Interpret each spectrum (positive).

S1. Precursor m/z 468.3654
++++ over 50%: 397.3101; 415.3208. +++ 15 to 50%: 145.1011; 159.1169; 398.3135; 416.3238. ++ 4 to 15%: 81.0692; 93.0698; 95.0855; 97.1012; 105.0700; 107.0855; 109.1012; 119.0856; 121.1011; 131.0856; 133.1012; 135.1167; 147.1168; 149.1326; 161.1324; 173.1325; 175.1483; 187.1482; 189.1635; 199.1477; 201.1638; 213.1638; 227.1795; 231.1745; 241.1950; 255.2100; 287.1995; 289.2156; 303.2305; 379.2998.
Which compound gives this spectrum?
C27H46O5, seen as [M+NH4]+. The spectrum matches trihydroxycholestanoic acid, CC(CCCC(C)C1CCC2C3C(O)CC4CC(O)CCC4(C)C3CC(O)C12C)C(=O)O (MSI level 2). Class: Lipids and lipid-like molecules > Steroids and steroid derivatives. RT 299 s.
Assigned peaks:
- 81.0692 = C6H9+
- 93.0698 = C7H9+
- 95.0855 = C7H11+
- 97.1012 = C7H13+
- 105.0700 = C8H9+
- 107.0855 = C8H11+
- 109.1012 = C8H13+
- 119.0856 = C9H11+
- 131.0856 = C10H11+
- 135.1167 = C10H15+
- 145.1011 = C11H13+
- 147.1168 = C11H15+
- 159.1169 = C12H15+
- 161.1324 = C12H17+
- 173.1325 = C13H17+
- 187.1482 = C14H19+
- 199.1477 = C15H19+
- 201.1638 = C15H21+
- 213.1638 = C16H21+
- 227.1795 = C17H23+
- 241.1950 = C18H25+
- 255.2100 = C19H27+
- 379.2998 = C27H39O+ loss of H11NO4
- 397.3101 = C27H41O2+ loss of H9NO3
- 415.3208 = C27H43O3+ loss of 2 H2O + NH3

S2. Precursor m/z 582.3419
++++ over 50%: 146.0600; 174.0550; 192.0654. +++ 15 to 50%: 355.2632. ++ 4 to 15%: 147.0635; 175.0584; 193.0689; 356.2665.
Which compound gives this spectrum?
Ion C34H48NO7+, likely [M+H]+ of C34H47NO7; structure open. Class: Steroids and steroid derivatives. Estimated probability 0.96. RT 301 s.
Assigned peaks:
- 146.0600 = C9H8NO+
- 174.0550 = C10H8NO2+
- 192.0654 = C10H10NO3+
- 355.2632 = C24H35O2+
Chance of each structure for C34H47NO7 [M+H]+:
- CC(CCC(=O)O)C1CCC2C3C(O)CC4CC(OC(=O)CC5C(=O)Nc6ccccc65)CCC4(C)C3CC(O)C12C (in silico), p=0.17
- something else, p=0.83

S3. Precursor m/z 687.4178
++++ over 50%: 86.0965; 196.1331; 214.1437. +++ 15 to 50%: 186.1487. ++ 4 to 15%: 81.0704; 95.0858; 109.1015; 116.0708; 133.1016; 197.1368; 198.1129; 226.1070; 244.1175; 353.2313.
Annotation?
Ion C33H59N4O11+, likely [M+NH4]+ of C33H55N3O11; structure open. Class: Peptidomimetics. Estimated probability 0.91. RT 306 s.
Assigned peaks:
- 81.0704 = C6H9+
- 86.0965 = C5H12N+
- 95.0858 = C7H11+
- 109.1015 = C8H13+
- 116.0708 = C5H10NO2+
- 186.1487 = C10H20NO2+
- 196.1331 = C11H18NO2+
- 198.1129 = C10H16NO3+
- 214.1437 = C11H20NO3+
- 226.1070 = C11H16NO4+
- 244.1175 = C11H18NO5+
Chance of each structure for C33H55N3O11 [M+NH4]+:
- CC(C)C1OC(=O)C(C(C)C)N(C)C(=O)C(C(C)C)OC(=O)C(C(C)C(=O)O)N(C)C(=O)C(C(C)C)OC(=O)C(C(C)C)N(C)C1=O (in silico), p=0.20
- CC(C)C1OC(=O)C(C(C)C)N(C)C(=O)C(C(C)C)OC(=O)C(C(C)C)N(C)C(=O)C(C(C)C(=O)O)OC(=O)C(C(C)C)N(C)C1=O (in silico), p=0.03
- something else, p=0.77

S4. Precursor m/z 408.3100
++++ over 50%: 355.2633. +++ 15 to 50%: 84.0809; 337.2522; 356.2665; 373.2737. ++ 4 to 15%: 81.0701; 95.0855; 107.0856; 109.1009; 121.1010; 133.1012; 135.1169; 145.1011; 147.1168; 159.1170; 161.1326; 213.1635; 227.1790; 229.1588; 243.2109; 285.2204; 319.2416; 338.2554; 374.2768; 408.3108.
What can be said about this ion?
The ion is C24H42NO4+. Class: Steroids and steroid derivatives. Estimated probability 1.00. RT 299 s.
Assigned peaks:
- 81.0701 = C6H9+
- 95.0855 = C7H11+
- 107.0856 = C8H11+
- 109.1009 = C8H13+
- 135.1169 = C10H15+
- 145.1011 = C11H13+
- 147.1168 = C11H15+
- 159.1170 = C12H15+
- 161.1326 = C12H17+
- 213.1635 = C16H21+ loss of C8H21NO4
- 243.2109 = C18H27+ loss of C6H15NO4
- 319.2416 = C24H31+ loss of H11NO4
- 337.2522 = C24H33O+ loss of H9NO3
- 355.2633 = C24H35O2+ loss of 2 H2O + NH3
- 373.2737 = C24H37O3+ loss of H2O + NH3
- 408.3108 = precursor

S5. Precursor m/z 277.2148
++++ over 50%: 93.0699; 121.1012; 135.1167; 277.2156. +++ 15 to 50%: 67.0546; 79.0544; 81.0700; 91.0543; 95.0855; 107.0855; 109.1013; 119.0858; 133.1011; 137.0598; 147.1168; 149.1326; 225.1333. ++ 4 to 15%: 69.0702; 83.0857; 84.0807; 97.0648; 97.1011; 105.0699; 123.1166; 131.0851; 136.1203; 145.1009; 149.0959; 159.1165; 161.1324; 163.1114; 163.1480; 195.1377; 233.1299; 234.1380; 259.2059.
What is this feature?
[M+H-H2O]+ of FA 18:3;O, C18H30O3; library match, given at the level the spectrum supports. Compound class: fatty acid. RT 300 s.
Assigned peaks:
- 67.0546 = C5H7+
- 69.0702 = C5H9+
- 79.0544 = C6H7+ loss of C12H22O2
- 81.0700 = C6H9+ loss of C12H20O2
- 83.0857 = C6H11+ loss of C12H18O2
- 91.0543 = C7H7+ loss of C11H22O2
- 93.0699 = C7H9+ loss of C11H20O2
- 95.0855 = C7H11+ loss of C11H18O2
- 97.1011 = C7H13+ loss of C11H16O2
- 105.0699 = C8H9+ loss of C10H20O2
- 107.0855 = C8H11+ loss of C10H18O2
- 109.1013 = C8H13+ loss of C10H16O2
- 119.0858 = C9H11+ loss of C9H18O2
- 123.1166 = C9H15+ loss of C9H14O2
- 131.0851 = C10H11+ loss of C8H18O2
- 135.1167 = C10H15+ loss of C8H14O2
- 137.0598 = C8H9O2+ loss of C10H20
- 145.1009 = C11H13+ loss of C7H16O2
- 147.1168 = C11H15+ loss of C7H14O2
- 149.0959 = C10H13O+ loss of C8H16O
- 149.1326 = C11H17+ loss of C7H12O2
- 159.1165 = C12H15+ loss of C6H14O2
- 161.1324 = C12H17+ loss of C6H12O2
- 163.1114 = C11H15O+ loss of C7H14O
- 163.1480 = C12H19+ loss of C6H10O2
- 277.2156 = precursor

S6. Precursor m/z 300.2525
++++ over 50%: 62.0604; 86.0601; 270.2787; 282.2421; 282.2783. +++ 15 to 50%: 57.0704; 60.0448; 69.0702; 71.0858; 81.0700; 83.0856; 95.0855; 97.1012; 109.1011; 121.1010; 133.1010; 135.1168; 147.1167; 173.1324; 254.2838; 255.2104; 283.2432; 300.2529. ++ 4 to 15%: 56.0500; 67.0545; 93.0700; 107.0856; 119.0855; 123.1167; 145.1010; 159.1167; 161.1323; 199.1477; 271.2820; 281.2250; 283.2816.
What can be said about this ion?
Best formula C17H33NO3 as [M+H]+; not identified further. RT 309 s.
Assigned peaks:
- 56.0500 = C3H6N+
- 57.0704 = C4H9+
- 60.0448 = C2H6NO+
- 62.0604 = C2H8NO+
- 67.0545 = C5H7+
- 69.0702 = C5H9+
- 71.0858 = C5H11+
- 81.0700 = C6H9+
- 83.0856 = C6H11+
- 86.0601 = C4H8NO+
- 93.0700 = C7H9+
- 95.0855 = C7H11+
- 97.1012 = C7H13+
- 107.0856 = C8H11+ loss of C9H23NO3
- 109.1011 = C8H13+ loss of C9H21NO3
- 119.0855 = C9H11+ loss of C8H23NO3
- 123.1167 = C9H15+ loss of C8H19NO3
- 135.1168 = C10H15+ loss of C7H19NO3
- 145.1010 = C11H13+ loss of C6H21NO3
- 147.1167 = C11H15+ loss of C6H19NO3
- 159.1167 = C12H15+ loss of C5H19NO3
- 161.1323 = C12H17+ loss of C5H17NO3
- 282.2421 = C17H32NO2+ loss of H2O
- 300.2529 = precursor

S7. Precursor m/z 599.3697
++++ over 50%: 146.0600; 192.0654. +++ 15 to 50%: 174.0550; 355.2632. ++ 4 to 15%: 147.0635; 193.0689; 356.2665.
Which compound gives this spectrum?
Ion C34H51N2O7+, likely [M+NH4]+ of C34H47NO7; structure open. Class: Steroids and steroid derivatives. Estimated probability 0.98. RT 302 s.
Assigned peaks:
- 146.0600 = C9H8NO+
- 174.0550 = C10H8NO2+
- 192.0654 = C10H10NO3+
- 355.2632 = C24H35O2+
Chance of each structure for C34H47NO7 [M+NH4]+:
- CC(CCC(=O)O)C1CCC2C3C(O)CC4CC(OC(=O)CC5C(=O)Nc6ccccc65)CCC4(C)C3CC(O)C12C (in silico), p=0.15
- something else, p=0.85

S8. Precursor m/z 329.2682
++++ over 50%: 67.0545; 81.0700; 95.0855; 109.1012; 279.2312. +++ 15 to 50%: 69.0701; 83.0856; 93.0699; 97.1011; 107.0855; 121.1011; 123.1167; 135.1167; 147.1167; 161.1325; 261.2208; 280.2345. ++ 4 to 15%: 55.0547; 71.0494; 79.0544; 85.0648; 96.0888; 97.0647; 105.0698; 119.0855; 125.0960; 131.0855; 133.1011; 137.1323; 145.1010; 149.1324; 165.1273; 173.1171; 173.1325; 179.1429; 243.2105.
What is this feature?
Ion C19H37O4+, likely [M+H]+ of C19H36O4; structure open. Estimated probability 0.86. RT 310 s.
Assigned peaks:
- 55.0547 = C4H7+
- 67.0545 = C5H7+
- 69.0701 = C5H9+
- 71.0494 = C4H7O+
- 79.0544 = C6H7+
- 81.0700 = C6H9+
- 83.0856 = C6H11+
- 85.0648 = C5H9O+
- 93.0699 = C7H9+
- 95.0855 = C7H11+
- 97.0647 = C6H9O+
- 97.1011 = C7H13+
- 105.0698 = C8H9+
- 107.0855 = C8H11+
- 109.1012 = C8H13+
- 119.0855 = C9H11+
- 123.1167 = C9H15+
- 125.0960 = C8H13O+
- 131.0855 = C10H11+ loss of C9H26O4
- 135.1167 = C10H15+ loss of C9H22O4
- 137.1323 = C10H17+ loss of C9H20O4
- 145.1010 = C11H13+ loss of C8H24O4
- 147.1167 = C11H15+ loss of C8H22O4
- 149.1324 = C11H17+ loss of C8H20O4
- 161.1325 = C12H17+ loss of C7H20O4
- 165.1273 = C11H17O+ loss of C8H20O3
- 173.1171 = C9H17O3+ loss of C10H20O
- 173.1325 = C13H17+ loss of C6H20O4
- 179.1429 = C12H19O+ loss of C7H18O3
- 243.2105 = C18H27+ loss of CH10O4
- 261.2208 = C18H29O+ loss of CH8O3
- 279.2312 = C18H31O2+ loss of CH6O2

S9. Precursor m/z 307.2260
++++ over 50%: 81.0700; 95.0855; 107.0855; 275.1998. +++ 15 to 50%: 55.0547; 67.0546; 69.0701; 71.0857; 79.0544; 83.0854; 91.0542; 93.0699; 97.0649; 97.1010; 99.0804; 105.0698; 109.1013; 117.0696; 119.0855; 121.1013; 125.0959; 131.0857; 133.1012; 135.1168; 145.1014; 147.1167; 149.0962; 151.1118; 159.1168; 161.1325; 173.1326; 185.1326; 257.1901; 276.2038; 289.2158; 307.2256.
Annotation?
The ion is C19H31O3+. Estimated probability 1.00. RT 308 s.
Assigned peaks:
- 55.0547 = C4H7+
- 67.0546 = C5H7+
- 69.0701 = C5H9+
- 71.0857 = C5H11+
- 79.0544 = C6H7+
- 81.0700 = C6H9+
- 83.0854 = C6H11+
- 91.0542 = C7H7+
- 93.0699 = C7H9+
- 95.0855 = C7H11+
- 97.0649 = C6H9O+
- 97.1010 = C7H13+
- 99.0804 = C6H11O+
- 105.0698 = C8H9+
- 107.0855 = C8H11+
- 109.1013 = C8H13+ loss of C11H18O3
- 117.0696 = C9H9+ loss of C10H22O3
- 119.0855 = C9H11+ loss of C10H20O3
- 125.0959 = C8H13O+ loss of C11H18O2
- 131.0857 = C10H11+ loss of C9H20O3
- 135.1168 = C10H15+ loss of C9H16O3
- 145.1014 = C11H13+ loss of C8H18O3
- 147.1167 = C11H15+ loss of C8H16O3
- 149.0962 = C10H13O+ loss of C9H18O2
- 151.1118 = C10H15O+ loss of C9H16O2
- 159.1168 = C12H15+ loss of C7H16O3
- 161.1325 = C12H17+ loss of C7H14O3
- 173.1326 = C13H17+ loss of C6H14O3
- 257.1901 = C18H25O+ loss of CH6O2
- 275.1998 = C18H27O2+ loss of CH4O
- 289.2158 = C19H29O2+ loss of H2O
- 307.2256 = precursor
Chance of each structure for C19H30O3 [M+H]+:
- CCC=CCC1C(=O)C=CC1CCCCCCCC(=O)OC, p=0.10
- something else, p=0.90

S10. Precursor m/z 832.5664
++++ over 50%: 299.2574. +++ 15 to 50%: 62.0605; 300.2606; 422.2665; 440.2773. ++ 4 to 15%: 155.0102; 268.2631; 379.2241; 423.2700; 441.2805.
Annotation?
No annotation. RT 298 s.

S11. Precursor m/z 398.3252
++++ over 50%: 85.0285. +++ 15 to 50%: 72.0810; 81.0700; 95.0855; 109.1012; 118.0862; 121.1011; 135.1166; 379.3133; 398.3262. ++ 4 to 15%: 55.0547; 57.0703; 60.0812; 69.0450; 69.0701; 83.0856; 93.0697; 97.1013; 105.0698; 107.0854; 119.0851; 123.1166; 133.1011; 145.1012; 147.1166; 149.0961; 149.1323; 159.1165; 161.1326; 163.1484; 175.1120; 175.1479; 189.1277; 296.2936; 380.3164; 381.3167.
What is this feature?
Ion formula probably C23H44NO4+. Estimated probability 0.64. RT 310 s.
Assigned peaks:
- 55.0547 = C4H7+
- 57.0703 = C4H9+
- 60.0812 = C3H10N+
- 69.0701 = C5H9+
- 72.0810 = C4H10N+
- 81.0700 = C6H9+
- 83.0856 = C6H11+
- 85.0285 = C4H5O2+
- 93.0697 = C7H9+
- 95.0855 = C7H11+
- 97.1013 = C7H13+
- 105.0698 = C8H9+
- 107.0854 = C8H11+
- 109.1012 = C8H13+
- 118.0862 = C5H12NO2+
- 119.0851 = C9H11+
- 123.1166 = C9H15+
- 135.1166 = C10H15+
- 145.1012 = C11H13+
- 147.1166 = C11H15+
- 149.0961 = C10H13O+
- 149.1323 = C11H17+
- 159.1165 = C12H15+
- 161.1326 = C12H17+
- 163.1484 = C12H19+
- 175.1120 = C12H15O+
- 175.1479 = C13H19+
- 189.1277 = C13H17O+
- 296.2936 = C19H38NO+ loss of C4H6O3
- 380.3164 = C23H42NO3+ loss of H2O
- 398.3262 = precursor

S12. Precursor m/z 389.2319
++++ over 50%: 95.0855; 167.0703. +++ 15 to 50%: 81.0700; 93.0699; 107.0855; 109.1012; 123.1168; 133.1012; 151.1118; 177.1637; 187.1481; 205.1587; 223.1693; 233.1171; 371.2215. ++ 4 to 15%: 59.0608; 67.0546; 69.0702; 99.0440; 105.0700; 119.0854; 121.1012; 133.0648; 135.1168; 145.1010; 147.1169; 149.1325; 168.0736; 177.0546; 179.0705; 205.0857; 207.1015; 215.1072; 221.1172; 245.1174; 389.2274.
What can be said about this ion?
The ion is C23H33O5+. Estimated probability 0.91. RT 304 s.
Assigned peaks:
- 67.0546 = C5H7+
- 69.0702 = C5H9+
- 81.0700 = C6H9+
- 93.0699 = C7H9+
- 95.0855 = C7H11+
- 99.0440 = C5H7O2+
- 105.0700 = C8H9+
- 107.0855 = C8H11+
- 109.1012 = C8H13+
- 119.0854 = C9H11+
- 123.1168 = C9H15+
- 133.0648 = C9H9O+
- 135.1168 = C10H15+
- 145.1010 = C11H13+
- 147.1169 = C11H15+
- 149.1325 = C11H17+
- 151.1118 = C10H15O+
- 167.0703 = C9H11O3+
- 177.0546 = C10H9O3+
- 177.1637 = C13H21+
- 179.0705 = C10H11O3+
- 187.1481 = C14H19+
- 205.0857 = C12H13O3+ loss of C11H20O2
- 205.1587 = C14H21O+ loss of C9H12O4
- 207.1015 = C12H15O3+ loss of C11H18O2
- 215.1072 = C14H15O2+ loss of C9H18O3
- 221.1172 = C13H17O3+ loss of C10H16O2
- 223.1693 = C14H23O2+ loss of C9H10O3
- 233.1171 = C14H17O3+ loss of C9H16O2
- 245.1174 = C15H17O3+ loss of C8H16O2
- 371.2215 = C23H31O4+ loss of H2O

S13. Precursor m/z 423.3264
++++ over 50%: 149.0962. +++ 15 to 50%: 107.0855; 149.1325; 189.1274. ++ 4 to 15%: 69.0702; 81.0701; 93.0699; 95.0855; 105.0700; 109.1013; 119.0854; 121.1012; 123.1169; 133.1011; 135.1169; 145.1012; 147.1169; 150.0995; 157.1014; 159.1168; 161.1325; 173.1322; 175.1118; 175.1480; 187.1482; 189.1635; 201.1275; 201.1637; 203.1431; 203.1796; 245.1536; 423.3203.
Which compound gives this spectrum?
The ion is C29H43O2+. Class: Prenol lipids. Estimated probability 0.99. RT 300 s.
Assigned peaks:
- 69.0702 = C5H9+
- 81.0701 = C6H9+
- 93.0699 = C7H9+
- 95.0855 = C7H11+
- 105.0700 = C8H9+
- 107.0855 = C8H11+
- 109.1013 = C8H13+
- 119.0854 = C9H11+
- 123.1169 = C9H15+
- 135.1169 = C10H15+
- 145.1012 = C11H13+
- 147.1169 = C11H15+
- 149.0962 = C10H13O+
- 149.1325 = C11H17+
- 157.1014 = C12H13+
- 159.1168 = C12H15+
- 161.1325 = C12H17+
- 173.1322 = C13H17+
- 175.1118 = C12H15O+
- 175.1480 = C13H19+
- 187.1482 = C14H19+
- 189.1274 = C13H17O+
- 189.1635 = C14H21+
- 201.1275 = C14H17O+
- 201.1637 = C15H21+
- 203.1431 = C14H19O+
- 203.1796 = C15H23+
- 245.1536 = C16H21O2+ loss of C13H22

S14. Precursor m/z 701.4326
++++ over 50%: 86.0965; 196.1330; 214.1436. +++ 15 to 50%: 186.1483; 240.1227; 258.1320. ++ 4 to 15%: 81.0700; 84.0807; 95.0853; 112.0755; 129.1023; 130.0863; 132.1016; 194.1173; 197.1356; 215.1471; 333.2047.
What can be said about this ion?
Ion C34H61N4O11+, likely [M+NH4]+ of C34H57N3O11; structure open. Class: Peptidomimetics. Estimated probability 0.92. RT 309 s.
Assigned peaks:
- 81.0700 = C6H9+
- 84.0807 = C5H10N+
- 86.0965 = C5H12N+
- 95.0853 = C7H11+
- 112.0755 = C6H10NO+
- 129.1023 = C6H13N2O+
- 130.0863 = C6H12NO2+
- 132.1016 = C6H14NO2+
- 186.1483 = C10H20NO2+
- 194.1173 = C11H16NO2+
- 196.1330 = C11H18NO2+
- 214.1436 = C11H20NO3+
- 240.1227 = C12H18NO4+
Chance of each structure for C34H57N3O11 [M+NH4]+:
- CCC(C(=O)O)C1C(=O)OC(C(C)C)C(=O)N(C)C(C(C)C)C(=O)OC(C(C)C)C(=O)N(C)C(C(C)C)C(=O)OC(C(C)C)C(=O)N1C (in silico), p=0.06
- CC(C)C1OC(=O)C(C(C)C)N(C)C(=O)C(C(C)C)OC(=O)C(C(C)CC(=O)O)N(C)C(=O)C(C(C)C)OC(=O)C(C(C)C)N(C)C1=O (in silico), p=0.04
- CCC(C(=O)O)C1OC(=O)C(C(C)C)N(C)C(=O)C(C(C)C)OC(=O)C(C(C)C)N(C)C(=O)C(C(C)C)OC(=O)C(C(C)C)N(C)C1=O (in silico), p=0.03
- something else, p=0.87

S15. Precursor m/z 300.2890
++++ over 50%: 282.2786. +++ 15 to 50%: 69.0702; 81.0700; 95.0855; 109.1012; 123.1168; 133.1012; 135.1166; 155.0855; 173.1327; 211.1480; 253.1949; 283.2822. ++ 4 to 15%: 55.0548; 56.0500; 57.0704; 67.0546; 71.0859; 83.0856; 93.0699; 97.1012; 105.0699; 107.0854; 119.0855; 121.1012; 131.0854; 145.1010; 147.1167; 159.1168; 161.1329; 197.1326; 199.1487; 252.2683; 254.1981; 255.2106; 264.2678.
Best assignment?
The ion is C18H38NO2+. Estimated probability 1.00. RT 300 s.
Assigned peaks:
- 55.0548 = C4H7+
- 56.0500 = C3H6N+
- 57.0704 = C4H9+
- 67.0546 = C5H7+
- 69.0702 = C5H9+
- 71.0859 = C5H11+
- 81.0700 = C6H9+
- 83.0856 = C6H11+
- 93.0699 = C7H9+
- 95.0855 = C7H11+
- 97.1012 = C7H13+
- 105.0699 = C8H9+ loss of C10H29NO2
- 107.0854 = C8H11+ loss of C10H27NO2
- 109.1012 = C8H13+ loss of C10H25NO2
- 119.0855 = C9H11+ loss of C9H27NO2
- 123.1168 = C9H15+ loss of C9H23NO2
- 135.1166 = C10H15+ loss of C8H23NO2
- 147.1167 = C11H15+ loss of C7H23NO2
- 161.1329 = C12H17+ loss of C6H21NO2
- 252.2683 = C17H34N+ loss of CH4O2
- 264.2678 = C18H34N+ loss of 2 H2O
- 282.2786 = C18H36NO+ loss of H2O

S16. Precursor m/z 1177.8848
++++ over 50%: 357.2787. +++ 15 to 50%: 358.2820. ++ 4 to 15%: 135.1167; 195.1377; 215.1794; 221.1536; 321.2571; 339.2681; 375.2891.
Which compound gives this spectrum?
Not annotated. RT 298 s.

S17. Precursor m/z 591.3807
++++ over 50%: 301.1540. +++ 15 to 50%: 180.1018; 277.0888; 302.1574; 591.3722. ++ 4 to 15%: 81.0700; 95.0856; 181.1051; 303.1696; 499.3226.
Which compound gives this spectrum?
Unknown. RT 309 s.

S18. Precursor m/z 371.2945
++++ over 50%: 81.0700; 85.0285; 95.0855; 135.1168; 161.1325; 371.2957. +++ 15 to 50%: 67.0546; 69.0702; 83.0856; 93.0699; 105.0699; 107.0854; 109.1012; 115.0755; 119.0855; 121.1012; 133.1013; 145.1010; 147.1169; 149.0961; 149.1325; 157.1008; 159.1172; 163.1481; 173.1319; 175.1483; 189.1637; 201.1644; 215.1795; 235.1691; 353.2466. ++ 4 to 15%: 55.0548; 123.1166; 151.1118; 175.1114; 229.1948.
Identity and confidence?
The ion is C25H39O2+. Class: Steroids and steroid derivatives. Estimated probability 1.00. RT 306 s.
Assigned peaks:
- 55.0548 = C4H7+
- 67.0546 = C5H7+
- 69.0702 = C5H9+
- 81.0700 = C6H9+
- 83.0856 = C6H11+
- 85.0285 = C4H5O2+
- 93.0699 = C7H9+
- 95.0855 = C7H11+
- 105.0699 = C8H9+
- 107.0854 = C8H11+
- 109.1012 = C8H13+
- 115.0755 = C6H11O2+
- 119.0855 = C9H11+
- 123.1166 = C9H15+
- 135.1168 = C10H15+
- 145.1010 = C11H13+
- 147.1169 = C11H15+
- 149.0961 = C10H13O+
- 149.1325 = C11H17+
- 151.1118 = C10H15O+
- 157.1008 = C12H13+
- 159.1172 = C12H15+
- 161.1325 = C12H17+
- 163.1481 = C12H19+
- 173.1319 = C13H17+ loss of C12H22O2
- 175.1114 = C12H15O+ loss of C13H24O
- 175.1483 = C13H19+ loss of C12H20O2
- 189.1637 = C14H21+ loss of C11H18O2
- 201.1644 = C15H21+ loss of C10H18O2
- 215.1795 = C16H23+ loss of C9H16O2
- 229.1948 = C17H25+ loss of C8H14O2
- 235.1691 = C15H23O2+ loss of C10H16
- 371.2957 = precursor

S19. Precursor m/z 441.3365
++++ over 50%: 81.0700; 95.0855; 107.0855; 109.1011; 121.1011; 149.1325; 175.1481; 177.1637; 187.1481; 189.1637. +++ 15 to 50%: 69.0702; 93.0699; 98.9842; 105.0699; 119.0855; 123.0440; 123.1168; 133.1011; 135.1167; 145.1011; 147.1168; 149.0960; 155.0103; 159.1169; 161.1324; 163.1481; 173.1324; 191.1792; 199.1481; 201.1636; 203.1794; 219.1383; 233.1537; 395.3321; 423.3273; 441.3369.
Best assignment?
Level 3: related to the [M+H-2H2O]+ ion of Obeticholic acid, CCC1C(O)C2C3CCC(C(C)CCC(=O)O)C3(C)CCC2C2(C)CCC(O)CC12, with +C3H4O (+56.0262 Da). 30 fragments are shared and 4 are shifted. Ion formula C29H45O3+. The link is tentative. RT 302 s.
Assigned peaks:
- 81.0700 = C6H9+
- 93.0699 = C7H9+
- 95.0855 = C7H11+
- 105.0699 = C8H9+
- 107.0855 = C8H11+
- 109.1011 = C8H13+
- 119.0855 = C9H11+
- 123.1168 = C9H15+
- 135.1167 = C10H15+
- 145.1011 = C11H13+
- 147.1168 = C11H15+
- 149.0960 = C10H13O+
- 149.1325 = C11H17+
- 159.1169 = C12H15+
- 161.1324 = C12H17+
- 163.1481 = C12H19+
- 173.1324 = C13H17+
- 175.1481 = C13H19+
- 177.1637 = C13H21+
- 187.1481 = C14H19+
- 189.1637 = C14H21+
- 191.1792 = C14H23+
- 201.1636 = C15H21+
- 203.1794 = C15H23+
- 219.1383 = C14H19O2+
- 233.1537 = C15H21O2+
- 441.3369 = precursor

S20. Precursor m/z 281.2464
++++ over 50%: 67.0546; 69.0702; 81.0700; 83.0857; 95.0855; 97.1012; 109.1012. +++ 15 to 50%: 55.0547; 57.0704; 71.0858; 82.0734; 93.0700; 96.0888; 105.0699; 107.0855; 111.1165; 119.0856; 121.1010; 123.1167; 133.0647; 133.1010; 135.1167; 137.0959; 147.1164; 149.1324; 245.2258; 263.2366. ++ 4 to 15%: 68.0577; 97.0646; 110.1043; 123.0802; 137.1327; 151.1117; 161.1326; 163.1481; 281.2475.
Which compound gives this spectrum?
FA 18:2, C18H32O2, [M+H]+ (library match). The chain is known only by its carbons and double bonds. Class: fatty acid. RT 305 s.
Assigned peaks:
- 57.0704 = C4H9+
- 67.0546 = C5H7+
- 69.0702 = C5H9+
- 71.0858 = C5H11+
- 81.0700 = C6H9+
- 83.0857 = C6H11+ loss of C12H22O2
- 93.0700 = C7H9+ loss of C11H24O2
- 95.0855 = C7H11+ loss of C11H22O2
- 97.0646 = C6H9O+ loss of C12H24O
- 97.1012 = C7H13+ loss of C11H20O2
- 105.0699 = C8H9+ loss of C10H24O2
- 107.0855 = C8H11+ loss of C10H22O2
- 109.1012 = C8H13+ loss of C10H20O2
- 111.1165 = C8H15+ loss of C10H18O2
- 119.0856 = C9H11+ loss of C9H22O2
- 123.0802 = C8H11O+ loss of C10H22O
- 123.1167 = C9H15+ loss of C9H18O2
- 135.1167 = C10H15+ loss of C8H18O2
- 137.0959 = C9H13O+ loss of C9H20O
- 137.1327 = C10H17+ loss of C8H16O2
- 147.1164 = C11H15+ loss of C7H18O2
- 149.1324 = C11H17+ loss of C7H16O2
- 151.1117 = C10H15O+ loss of C8H18O
- 163.1481 = C12H19+ loss of C6H14O2
- 245.2258 = C18H29+ loss of 2 H2O
- 263.2366 = C18H31O+ loss of H2O
- 281.2475 = precursor

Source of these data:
Sample origin: Mus musculus
MS platform: Q Exactive
Study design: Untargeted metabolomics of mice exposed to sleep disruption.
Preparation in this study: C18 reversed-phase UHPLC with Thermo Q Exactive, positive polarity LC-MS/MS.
Strain: C57BL/6N
Treatment: sleep disruption (group not specified)
Method: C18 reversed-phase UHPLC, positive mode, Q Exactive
Data set: ONR MouseStudy
